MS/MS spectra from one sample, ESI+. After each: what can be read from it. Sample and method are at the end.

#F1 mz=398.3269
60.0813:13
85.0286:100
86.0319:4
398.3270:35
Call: Composition C23H44NO4+; not identified further. Class: Fatty Acyls. Estimated probability 1.00. RT 5.1 min.
Fragment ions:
60.0813: C3H10N+
85.0286: C4H5O2+
398.3270: C23H44NO4+ precursor

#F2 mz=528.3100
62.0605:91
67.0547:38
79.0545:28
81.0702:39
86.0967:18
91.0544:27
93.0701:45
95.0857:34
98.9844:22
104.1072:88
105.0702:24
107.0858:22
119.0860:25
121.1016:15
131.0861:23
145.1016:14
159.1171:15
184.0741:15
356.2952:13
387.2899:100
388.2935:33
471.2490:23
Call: Composition C27H47NO7P+; not identified further. Class: Glycerophospholipids. Estimated probability 1.00. RT 5.1 min.
Fragment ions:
62.0605: C2H8NO+
67.0547: C5H7+
79.0545: C6H7+
81.0702: C6H9+
86.0967: C5H12N+
91.0544: C7H7+
93.0701: C7H9+
95.0857: C7H11+
98.9844: H4O4P+
104.1072: C5H14NO+
105.0702: C8H9+
107.0858: C8H11+
119.0860: C9H11+
121.1016: C9H13+
131.0861: C10H11+
145.1016: C11H13+
159.1171: C12H15+
184.0741: C5H15NO4P+
356.2952: C24H38NO+ (C3H9O6P lost)
387.2899: C25H39O3+ (C2H8NO4P lost)

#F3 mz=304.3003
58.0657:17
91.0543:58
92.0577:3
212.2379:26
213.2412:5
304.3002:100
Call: Benzododecinium, CCCCCCCCCCCC[N+](C)(C)Cc1ccccc1 or a close isomer (C21H38N, [M]+). Class: Benzene and substituted derivatives. Estimated probability 0.96. RT 5.1 min.
Fragment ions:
58.0657: C3H8N+
91.0543: C7H7+
212.2379: C14H30N+ (C7H8 lost)
304.3002: C21H38N+ precursor
Ranked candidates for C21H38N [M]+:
Benzododecinium, CCCCCCCCCCCC[N+](C)(C)Cc1ccccc1 96%
something else 4%

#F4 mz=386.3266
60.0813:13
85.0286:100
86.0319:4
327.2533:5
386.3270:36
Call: [M+H]+ of CAR 15:0, C22H43NO4 (rule-based lipid annotation). The spectrum gives chain length, not branching or attachment site. RT 5.1 min.
Fragment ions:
60.0813: C3H10N+
85.0286: C4H5O2+
327.2533: C19H35O4+ (C3H9N lost)
386.3270: C22H44NO4+ precursor

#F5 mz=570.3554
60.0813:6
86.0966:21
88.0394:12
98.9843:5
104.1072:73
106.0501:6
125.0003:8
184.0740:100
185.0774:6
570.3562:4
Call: [M+H]+ of LPC 22:5, C30H52NO7P (rule-based lipid annotation). RT 5.1 min.
Fragment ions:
60.0813: C3H10N+
86.0966: C5H12N+
88.0394: C3H6NO2+
98.9843: H4O4P+
104.1072: C5H14NO+
106.0501: C3H8NO3+
125.0003: C2H6O4P+
184.0740: C5H15NO4P+
570.3562: C30H53NO7P+ precursor

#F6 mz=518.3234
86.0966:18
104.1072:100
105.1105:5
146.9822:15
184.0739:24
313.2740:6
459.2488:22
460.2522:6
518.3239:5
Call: LPC 16:0, C24H50NO7P, [M+Na]+ (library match). Branching and the place of the chain on the backbone are not determined. Belongs to lysophosphatidylcholine. RT 5.1 min.
Fragment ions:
86.0966: C5H12N+
104.1072: C5H14NO+
146.9822: C2H5NaO4P+
313.2740: C19H37O3+
459.2488: C21H41NaO7P+ (C3H9N lost)
518.3239: C24H50NNaO7P+ precursor

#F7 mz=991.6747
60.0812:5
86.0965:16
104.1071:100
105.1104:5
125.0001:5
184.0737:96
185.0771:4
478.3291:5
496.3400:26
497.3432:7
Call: Composition C48H101N2O14P2+; not identified further. Class: Glycerophospholipids. Estimated probability 0.98. RT 5.1 min.
Fragment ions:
60.0812: C3H10N+
86.0965: C5H12N+
104.1071: C5H14NO+
125.0001: C2H6O4P+
184.0737: C5H15NO4P+
478.3291: C24H49NO6P+
496.3400: C24H51NO7P+

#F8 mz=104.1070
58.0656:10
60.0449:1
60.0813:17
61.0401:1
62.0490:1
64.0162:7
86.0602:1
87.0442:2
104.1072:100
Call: Composition C5H14NO+; not identified further. Class: Organonitrogen compounds. May be an in-source fragment. Estimated probability 1.00. RT 5.1 min.
Fragment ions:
58.0656: C3H8N+ (C2H6O lost)
60.0449: C2H6NO+ (C3H8 lost)
60.0813: C3H10N+ (C2H4O lost)
104.1072: C5H14NO+ precursor

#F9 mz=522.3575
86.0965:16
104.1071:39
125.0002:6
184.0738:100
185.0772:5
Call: lysophosphatidylcholine; LPC 18:1; C26H52NO7P; [M+H]+. RT 5.2 min.
Fragment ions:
86.0965: C5H12N+
104.1071: C5H14NO+
125.0002: C2H6O4P+
184.0738: C5H15NO4P+

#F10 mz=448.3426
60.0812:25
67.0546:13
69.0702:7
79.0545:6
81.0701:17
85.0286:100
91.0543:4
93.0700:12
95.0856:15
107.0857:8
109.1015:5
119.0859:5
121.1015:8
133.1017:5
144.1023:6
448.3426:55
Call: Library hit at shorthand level: CAR 20:4 | C27H45NO4 | [M+H]+. Belongs to acylcarnitine. RT 5.2 min.
Fragment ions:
60.0812: C3H10N+
67.0546: C5H7+
69.0702: C5H9+
79.0545: C6H7+
81.0701: C6H9+
85.0286: C4H5O2+
91.0543: C7H7+
93.0700: C7H9+
95.0856: C7H11+
107.0857: C8H11+
109.1015: C8H13+
119.0859: C9H11+
121.1015: C9H13+
133.1017: C10H13+
144.1023: C7H14NO2+
448.3426: C27H46NO4+ precursor

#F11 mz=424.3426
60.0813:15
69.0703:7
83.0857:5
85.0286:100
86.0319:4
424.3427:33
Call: Composition C25H46NO4+; not identified further. Class: Fatty Acyls. Estimated probability 1.00. RT 5.2 min.
Fragment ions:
60.0813: C3H10N+
69.0703: C5H9+
83.0857: C6H11+
85.0286: C4H5O2+
424.3427: C25H46NO4+ precursor

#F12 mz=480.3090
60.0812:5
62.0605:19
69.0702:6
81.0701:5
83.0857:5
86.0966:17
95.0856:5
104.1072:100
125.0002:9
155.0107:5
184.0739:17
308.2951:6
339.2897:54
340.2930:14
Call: Composition C23H47NO7P+; not identified further. Class: Glycerophospholipids. Estimated probability 1.00. RT 5.2 min.
Fragment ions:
60.0812: C3H10N+
62.0605: C2H8NO+
69.0702: C5H9+
81.0701: C6H9+
83.0857: C6H11+
86.0966: C5H12N+
95.0856: C7H11+
104.1072: C5H14NO+
125.0002: C2H6O4P+
155.0107: C3H8O5P+
184.0739: C5H15NO4P+
308.2951: C20H38NO+ (C3H9O6P lost)
339.2897: C21H39O3+ (C2H8NO4P lost)

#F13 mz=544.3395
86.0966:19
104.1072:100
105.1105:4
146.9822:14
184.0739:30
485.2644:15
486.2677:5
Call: C26H52NO7P, [M+Na]+: LPC 18:1 or an isomer (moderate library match). (lysophosphatidylcholine). RT 5.2 min.
Fragment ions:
86.0966: C5H12N+
104.1072: C5H14NO+
146.9822: C2H5NaO4P+
485.2644: C23H43NaO7P+ (C3H9N lost)

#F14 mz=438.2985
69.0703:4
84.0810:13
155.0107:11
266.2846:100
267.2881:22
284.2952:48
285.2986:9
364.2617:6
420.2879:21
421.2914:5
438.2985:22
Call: C21H44NO6P, [M+H]+: LPE O-16:1 or an isomer (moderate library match). Double-bond position and branching are not determined. (ether lysophosphatidylethanolamine). RT 5.2 min.
Fragment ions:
84.0810: C5H10N+
155.0107: C3H8O5P+
266.2846: C18H36N+ (C3H9O6P lost)
284.2952: C18H38NO+ (C3H7O5P lost)
364.2617: C18H39NO4P+ (C3H6O2 lost)
420.2879: C21H43NO5P+ (H2O lost)
438.2985: C21H45NO6P+ precursor

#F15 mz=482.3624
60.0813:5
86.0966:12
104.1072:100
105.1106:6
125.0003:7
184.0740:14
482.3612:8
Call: C24H52NO6P, seen as [M+H]+: LPC O-16:0. Class: ether lysophosphatidylcholine. RT 5.2 min.
Fragment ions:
60.0813: C3H10N+
86.0966: C5H12N+
104.1072: C5H14NO+
125.0003: C2H6O4P+
184.0740: C5H15NO4P+
482.3612: C24H53NO6P+ precursor

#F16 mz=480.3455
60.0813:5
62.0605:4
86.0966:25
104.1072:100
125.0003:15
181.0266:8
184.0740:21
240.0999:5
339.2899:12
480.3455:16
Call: Composition C24H51NO6P+; not identified further. Class: Glycerophospholipids. Estimated probability 1.00. RT 5.2 min.
Fragment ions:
60.0813: C3H10N+
62.0605: C2H8NO+
86.0966: C5H12N+
104.1072: C5H14NO+
125.0003: C2H6O4P+
181.0266: C5H10O5P+
184.0740: C5H15NO4P+
240.0999: C8H19NO5P+
339.2899: C21H39O3+ (C3H12NO3P lost)
480.3455: C24H51NO6P+ precursor

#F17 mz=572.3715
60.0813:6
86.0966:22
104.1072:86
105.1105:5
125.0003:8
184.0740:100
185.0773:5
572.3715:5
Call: Lipid: LPC 22:4 (C30H54NO7P, [M+H]+). RT 5.2 min.
Fragment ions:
60.0813: C3H10N+
86.0966: C5H12N+
104.1072: C5H14NO+
125.0003: C2H6O4P+
184.0740: C5H15NO4P+
572.3715: C30H55NO7P+ precursor

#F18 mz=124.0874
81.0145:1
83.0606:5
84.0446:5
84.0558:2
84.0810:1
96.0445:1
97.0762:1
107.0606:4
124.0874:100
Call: Composition C6H10N3+; not identified further. Class: Diazines. Estimated probability 1.00. RT 5.2 min.
Fragment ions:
83.0606: C4H7N2+ (C2H3N lost)
84.0558: C3H6N3+ (C3H4 lost)
84.0810: C5H10N+ (CN2 lost)
97.0762: C5H9N2+ (HCN lost)
107.0606: C6H7N2+ (NH3 lost)
124.0874: C6H10N3+ precursor

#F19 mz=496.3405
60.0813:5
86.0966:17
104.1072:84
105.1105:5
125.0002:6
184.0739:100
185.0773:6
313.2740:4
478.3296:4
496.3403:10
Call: lysophosphatidylcholine; LPC 16:0; C24H50NO7P; [M+H]+. RT 5.2 min.
Fragment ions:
60.0813: C3H10N+
86.0966: C5H12N+
104.1072: C5H14NO+
125.0002: C2H6O4P+
184.0739: C5H15NO4P+
313.2740: C19H37O3+ (C5H14NO4P lost)
478.3296: C24H49NO6P+ (H2O lost)
496.3403: C24H51NO7P+ precursor

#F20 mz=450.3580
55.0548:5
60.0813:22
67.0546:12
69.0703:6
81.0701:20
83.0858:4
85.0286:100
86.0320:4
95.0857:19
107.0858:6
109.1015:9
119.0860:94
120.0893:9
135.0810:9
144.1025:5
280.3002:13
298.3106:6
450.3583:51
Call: Level 3: related to CAR 20:4, with +H2 (+2.0157 Da). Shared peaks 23, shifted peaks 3. Formula C27H47NO4, [M+H]+. Most simply two more hydrogens (a reduced form), position undetermined. The link is tentative. RT 5.2 min.
Fragment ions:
55.0548: C4H7+
60.0813: C3H10N+
67.0546: C5H7+
69.0703: C5H9+
81.0701: C6H9+
83.0858: C6H11+
85.0286: C4H5O2+
95.0857: C7H11+
107.0858: C8H11+
109.1015: C8H13+
119.0860: C9H11+
135.0810: C9H11O+
144.1025: C7H14NO2+
450.3583: C27H48NO4+ precursor

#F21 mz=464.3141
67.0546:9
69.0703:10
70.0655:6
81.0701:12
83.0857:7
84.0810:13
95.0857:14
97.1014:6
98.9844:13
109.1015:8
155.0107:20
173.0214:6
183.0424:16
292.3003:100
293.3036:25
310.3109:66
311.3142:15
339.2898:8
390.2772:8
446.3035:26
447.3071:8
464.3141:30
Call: C23H47NO6P+; most likely C23H46NO6P as [M+H]+. No structure assigned. Class: Glycerophospholipids. Estimated probability 0.96. RT 5.2 min.
Fragment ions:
67.0546: C5H7+
69.0703: C5H9+
70.0655: C4H8N+
81.0701: C6H9+
83.0857: C6H11+
84.0810: C5H10N+
95.0857: C7H11+
97.1014: C7H13+
98.9844: H4O4P+
109.1015: C8H13+
155.0107: C3H8O5P+
173.0214: C3H10O6P+
183.0424: C5H12O5P+
292.3003: C20H38N+ (C3H9O6P lost)
310.3109: C20H40NO+ (C3H7O5P lost)
339.2898: C21H39O3+ (C2H8NO3P lost)
390.2772: C20H41NO4P+ (C3H6O2 lost)
446.3035: C23H45NO5P+ (H2O lost)
464.3141: C23H47NO6P+ precursor
Ranked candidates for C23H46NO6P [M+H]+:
CCCCCC=CCC=CCCCCCCCCNCCOP(=O)(O)OCC(O)CO (in silico) 13%
something else 87%

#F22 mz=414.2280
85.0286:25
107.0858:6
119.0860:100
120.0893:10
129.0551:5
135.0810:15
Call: Composition C24H32NO5+; not identified further. Estimated probability 0.96. RT 5.3 min.
Fragment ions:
85.0286: C4H5O2+
107.0858: C8H11+
119.0860: C9H11+
129.0551: C6H9O3+
135.0810: C9H11O+

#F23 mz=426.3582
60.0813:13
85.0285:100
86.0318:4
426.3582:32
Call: Composition C25H48NO4+; not identified further. Class: Fatty Acyls. Estimated probability 1.00. RT 5.3 min.
Fragment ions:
60.0813: C3H10N+
85.0285: C4H5O2+
426.3582: C25H48NO4+ precursor

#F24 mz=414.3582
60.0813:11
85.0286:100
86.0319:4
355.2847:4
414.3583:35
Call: acylcarnitine; CAR 17:0; C24H47NO4; [M+H]+. RT 5.3 min.
Fragment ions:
60.0813: C3H10N+
85.0286: C4H5O2+
355.2847: C21H39O4+ (C3H9N lost)
414.3583: C24H48NO4+ precursor

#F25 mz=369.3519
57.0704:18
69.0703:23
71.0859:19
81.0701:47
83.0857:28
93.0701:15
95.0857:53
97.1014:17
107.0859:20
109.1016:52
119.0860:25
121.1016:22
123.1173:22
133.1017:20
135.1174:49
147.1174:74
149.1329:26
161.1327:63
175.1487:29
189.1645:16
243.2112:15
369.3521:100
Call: Composition C27H45+; not identified further. Class: Steroids and steroid derivatives. Estimated probability 1.00. RT 5.4 min.
Fragment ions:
57.0704: C4H9+
69.0703: C5H9+
71.0859: C5H11+
81.0701: C6H9+
83.0857: C6H11+
93.0701: C7H9+
95.0857: C7H11+
97.1014: C7H13+
107.0859: C8H11+
109.1016: C8H13+
119.0860: C9H11+
121.1016: C9H13+
123.1173: C9H15+
133.1017: C10H13+
135.1174: C10H15+
147.1174: C11H15+
149.1329: C11H17+
161.1327: C12H17+
175.1487: C13H19+ (C14H26 lost)
189.1645: C14H21+ (C13H24 lost)
243.2112: C18H27+ (C9H18 lost)
369.3521: C27H45+ precursor

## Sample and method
Source: Mus musculus
Instrument: Q Exactive
Study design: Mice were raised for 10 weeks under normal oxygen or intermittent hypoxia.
Material: pulmonary artery
Data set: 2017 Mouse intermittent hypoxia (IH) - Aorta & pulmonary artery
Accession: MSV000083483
